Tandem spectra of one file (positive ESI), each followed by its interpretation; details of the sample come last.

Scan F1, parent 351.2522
81.0704:1.000 "C6H9+"
95.0859:0.945 "C7H11+"
151.1116:0.943 "C10H15O+"
107.0857:0.924 "C8H11+"
99.0807:0.921 "C6H11O+"
93.0703:0.828 "C7H9+"
113.0599:0.734
89.0601:0.720
109.1014:0.715 "C8H13+"
277.2159:0.663 "C18H29O2+ (loss of C3H6O2)"
133.1011:0.629
195.1251:0.574
121.1012:0.554
95.0495:0.550 "C6H7O+"
125.0960:0.531
119.0856:0.519 "C9H11+"
155.0701:0.492
79.0548:0.490 "C6H7+"
Best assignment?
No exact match. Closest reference: FA 18:3;O ([M+H]+ 295.2268), shifted by +56.0262 (+C3H4O). That gives C21H34O4 ([M+H]+). The link is tentative. Elutes at 311 s.

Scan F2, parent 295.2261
95.0859:1.000 "C7H11+"
133.0648:0.990
81.0704:0.964 "C6H9+"
277.2204:0.918
279.2312:0.864
109.1014:0.682 "C8H13+ (loss of C10H18O3)"
93.0703:0.633 "C7H9+"
107.0858:0.598 "C8H11+ (loss of C10H20O3)"
121.1013:0.559
99.0808:0.498 "C6H11O+ (loss of C12H20O2)"
151.1116:0.466 "C10H15O+ (loss of C8H16O2)"
125.0961:0.444
135.1167:0.410 "C10H15+ (loss of C8H16O3)"
133.1012:0.378
83.0860:0.376 "C6H11+"
167.1064:0.339
119.0857:0.334 "C9H11+ (loss of C9H20O3)"
79.0548:0.328 "C6H7+"
Best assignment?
Tentative: FA 18:3;O (C18H30O3, [M+H]+). Elutes at 293 s.

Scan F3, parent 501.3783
501.3761:1.000 "precursor"
89.0602:0.101
121.0650:0.087 "C8H9O+"
315.1799:0.086 "C16H27O6+ (loss of C12H26O)"
133.0860:0.066
165.0910:0.052 "C10H13O2+"
316.1835:0.051
95.0870:0.038
81.0704:0.034 "C6H9+"
85.1018:0.032 "C6H13+"
93.0704:0.026 "C7H9+"
95.0496:0.026 "C6H7O+"
209.1172:0.025 "C12H17O3+"
109.1015:0.024 "C8H13+"
107.0858:0.022 "C8H11+"
121.1014:0.020
122.0684:0.019
97.0652:0.019 "C6H9O+"
Best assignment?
Best formula C28H52O7 as [M+H]+; not identified further. Elutes at 344 s.

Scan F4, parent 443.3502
81.0704:1.000 "C6H9+"
95.0860:0.883 "C7H11+"
109.1015:0.749 "C8H13+"
107.0858:0.610 "C8H11+"
425.3403:0.609 "C29H45O2+ (loss of H2O)"
83.0861:0.543 "C6H11+"
133.1012:0.531
239.1793:0.520 "C18H23+"
121.1014:0.461
123.1170:0.447 "C9H15+"
135.1168:0.435 "C10H15+"
145.1011:0.433 "C11H13+"
147.1167:0.426 "C11H15+"
93.0704:0.425 "C7H9+"
379.3360:0.408 "C28H43+ (loss of CH2O2 + H2O)"
97.1016:0.406 "C7H13+"
407.3297:0.393 "C29H43O+ (loss of 2 H2O)"
85.1017:0.387 "C6H13+"
Best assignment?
Level 4: C29H47O3+. Elutes at 345 s.

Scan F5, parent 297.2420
183.1377:1.000 "C11H19O2+ (loss of C7H14O)"
95.0859:0.594 "C7H11+"
81.0704:0.536 "C6H9+"
279.2313:0.516 "C18H31O2+ (loss of H2O)"
109.1014:0.400 "C8H13+ (loss of C10H20O3)"
169.1220:0.334 "C10H17O2+ (loss of C8H16O)"
251.2364:0.219
123.1168:0.197 "C9H15+ (loss of C9H18O3)"
121.1012:0.194
135.1167:0.184 "C10H15+ (loss of C8H18O3)"
169.1584:0.174
153.1272:0.169
83.0860:0.167 "C6H11+"
107.0857:0.161 "C8H11+ (loss of C10H22O3)"
93.0702:0.158 "C7H9+"
184.1411:0.143
97.1015:0.136 "C7H13+"
280.2346:0.125
What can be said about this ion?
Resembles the [M+H-H2O]+ spectrum of FA 18:2 (m/z 263.2369); the precursor differs by +H2O2. Ion formula C18H33O3+. The link is tentative. Elutes at 326 s.

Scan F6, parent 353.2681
95.0859:1.000 "C7H11+"
81.0704:0.897 "C6H9+"
261.2209:0.890 "C18H29O+ (loss of C3H8O3)"
107.0858:0.671 "C8H11+"
109.1014:0.654 "C8H13+"
93.0703:0.646 "C7H9+"
121.1013:0.606
135.1167:0.461 "C10H15+"
149.1324:0.389 "C11H17+"
243.2103:0.382 "C18H27+ (loss of C3H10O4)"
79.0547:0.326 "C6H7+"
119.0856:0.313 "C9H11+"
133.1011:0.296
99.0808:0.280 "C6H11O+"
123.1169:0.277 "C9H15+"
147.1167:0.265 "C11H15+"
173.1321:0.264 "C13H17+ (loss of C8H20O4)"
145.1010:0.255 "C11H13+"
Best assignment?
Ion C21H37O4+, likely [M+H]+ of C21H36O4; structure open. (p = 0.96). Elutes at 307 s.

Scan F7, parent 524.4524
89.0602:1.000
133.0859:0.697
177.1120:0.236
524.4515:0.224 "precursor"
479.3935:0.221 "C26H55O7+ (loss of C2H7N)"
445.2600:0.206
85.1016:0.198 "C6H13+"
283.1744:0.156 "C12H27O7+"
509.4039:0.098
480.3981:0.084
327.2004:0.081
285.2781:0.065 "C18H37O2+"
97.1015:0.054 "C7H13+"
117.0912:0.045 "C6H13O2+"
446.2648:0.044
401.2341:0.041
239.1481:0.039
221.1371:0.038
What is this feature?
Ion C28H62NO7+, likely [M+NH4]+ of C28H58O7; structure open. Class: Organooxygen compounds. (p = 0.97). Elutes at 362 s.
Candidates for C28H58O7 [M+NH4]+, with the chance of each: CCCCCCCCCCCCCCCCOCCOCCOCCOCCOCCOCCO, p=44%; none of these, p=56%

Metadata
Source given for the study: drinking fountain
Instrument: Q Exactive
Preparation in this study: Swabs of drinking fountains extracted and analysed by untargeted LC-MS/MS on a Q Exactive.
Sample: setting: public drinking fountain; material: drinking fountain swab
Title: Wide MS Course Human Habitat Group 5
